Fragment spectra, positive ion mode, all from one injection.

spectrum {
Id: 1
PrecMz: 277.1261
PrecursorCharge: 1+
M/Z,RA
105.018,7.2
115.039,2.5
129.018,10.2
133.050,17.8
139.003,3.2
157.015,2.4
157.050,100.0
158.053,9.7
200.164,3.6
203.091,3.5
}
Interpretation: [M+H]+, C12H20O7, CCOC(=O)CC(O)(CC(=O)OCC)C(=O)OCC, Triethyl citrate [level 2]. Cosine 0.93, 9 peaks. RT 407 s.
Peak formulas, by exact mass: 105.018 C3H5O4+; 115.039 C5H7O3+; 129.018 C5H5O4+; 133.050 C5H9O4+; 157.050 C7H9O4+; 203.091 C9H15O5+ (loss of C3H6O2)

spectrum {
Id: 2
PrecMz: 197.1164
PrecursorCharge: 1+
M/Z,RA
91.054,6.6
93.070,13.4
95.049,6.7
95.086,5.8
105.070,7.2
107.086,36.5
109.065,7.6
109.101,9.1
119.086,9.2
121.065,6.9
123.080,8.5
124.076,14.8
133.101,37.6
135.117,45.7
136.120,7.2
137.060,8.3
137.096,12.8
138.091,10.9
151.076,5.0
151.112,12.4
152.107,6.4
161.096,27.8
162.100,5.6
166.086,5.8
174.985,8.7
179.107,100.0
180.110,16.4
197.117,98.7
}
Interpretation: Tentative: Loliolide (C11H16O3, [M+H]+), CC1(C)CC(O)CC2(C)OC(=O)C=C12, or a close isomer. Compound class: Organoheterocyclic compounds > Benzofurans. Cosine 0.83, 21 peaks. RT 289 s.
Peak formulas, by exact mass: 91.054 C7H7+; 93.070 C7H9+; 95.049 C6H7O+; 95.086 C7H11+; 105.070 C8H9+ (loss of C3H8O3); 107.086 C8H11+ (loss of C3H6O3); 109.065 C7H9O+ (loss of C4H8O2); 109.101 C8H13+ (loss of C3H4O3); 119.086 C9H11+ (loss of C2H6O3); 121.065 C8H9O+ (loss of C3H8O2); 123.080 C8H11O+ (loss of C3H6O2); 133.101 C10H13+ (loss of CH2O2 + H2O); 135.117 C10H15+ (loss of CH2O3); 137.060 C8H9O2+ (loss of C3H8O); 137.096 C9H13O+ (loss of C2H4O2); 151.076 C9H11O2+ (loss of C2H6O); 151.112 C10H15O+ (loss of CH2O2); 161.096 C11H13O+ (loss of 2 H2O); 179.107 C11H15O2+ (loss of H2O); 197.117 precursor

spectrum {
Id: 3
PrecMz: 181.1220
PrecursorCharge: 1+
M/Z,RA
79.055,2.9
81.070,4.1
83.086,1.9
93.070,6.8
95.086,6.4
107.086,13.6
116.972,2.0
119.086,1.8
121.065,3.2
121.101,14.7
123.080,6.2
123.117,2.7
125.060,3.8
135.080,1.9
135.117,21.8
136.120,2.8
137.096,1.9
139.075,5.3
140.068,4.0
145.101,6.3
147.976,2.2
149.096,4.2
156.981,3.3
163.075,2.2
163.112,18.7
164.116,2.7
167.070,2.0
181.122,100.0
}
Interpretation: Tentative: Dihydroactinidiolide (C11H16O2, [M+H]+), CC1(C)CCCC2(C)OC(=O)C=C12, or a close isomer. Belongs to Benzofurans. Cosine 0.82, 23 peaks. RT 465 s.
Peak formulas, by exact mass: 79.055 C6H7+; 81.070 C6H9+; 83.086 C6H11+ (loss of C5H6O2); 93.070 C7H9+ (loss of C4H8O2); 95.086 C7H11+ (loss of C4H6O2); 107.086 C8H11+ (loss of C3H6O2); 119.086 C9H11+ (loss of C2H6O2); 121.065 C8H9O+ (loss of C3H8O); 121.101 C9H13+ (loss of C2H4O2); 123.080 C8H11O+ (loss of C3H6O); 125.060 C7H9O2+ (loss of C4H8); 135.117 C10H15+ (loss of CH2O2); 139.075 C8H11O2+ (loss of C3H6); 145.101 C11H13+ (loss of 2 H2O); 163.112 C11H15O+ (loss of H2O); 181.122 precursor

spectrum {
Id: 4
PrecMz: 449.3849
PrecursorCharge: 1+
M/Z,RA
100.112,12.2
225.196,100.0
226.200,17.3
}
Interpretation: [2M+H]+ of Dicyclohexylurea (C13H24N2O); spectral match. O=C(NC1CCCCC1)NC1CCCCC1. Class: Organic acids and derivatives / Organic carbonic acids and derivatives. RT 512 s.
Peak formulas, by exact mass: 100.112 C6H14N+; 225.196 C13H25N2O+

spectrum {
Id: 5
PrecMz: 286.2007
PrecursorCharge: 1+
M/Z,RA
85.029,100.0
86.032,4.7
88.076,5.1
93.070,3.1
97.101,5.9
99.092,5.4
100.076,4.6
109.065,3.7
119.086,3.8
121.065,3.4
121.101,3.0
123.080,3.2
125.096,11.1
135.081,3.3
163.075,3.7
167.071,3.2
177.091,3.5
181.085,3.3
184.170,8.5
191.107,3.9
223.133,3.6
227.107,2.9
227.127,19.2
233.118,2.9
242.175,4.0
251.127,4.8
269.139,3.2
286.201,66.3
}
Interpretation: Level 3: CAR 8:1 | C15H27NO4 | [M+H]+. RT 323 s.
Peak formulas, by exact mass: 85.029 C4H5O2+; 88.076 C4H10NO+; 97.101 C7H13+; 100.076 C5H10NO+; 125.096 C8H13O+; 184.170 C11H22NO+; 227.127 C12H19O4+ (loss of C3H9N); 286.201 precursor

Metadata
Source given for the study: environmental samples
Mass spectrometer: Q Exactive
Preparation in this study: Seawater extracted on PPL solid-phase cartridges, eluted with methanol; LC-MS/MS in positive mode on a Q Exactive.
Method: positive mode
Extract: PPL solid-phase extraction
Material: seawater dissolved organic matter
Project: Marine DOM Hawaii K-Bay Survey
Tags: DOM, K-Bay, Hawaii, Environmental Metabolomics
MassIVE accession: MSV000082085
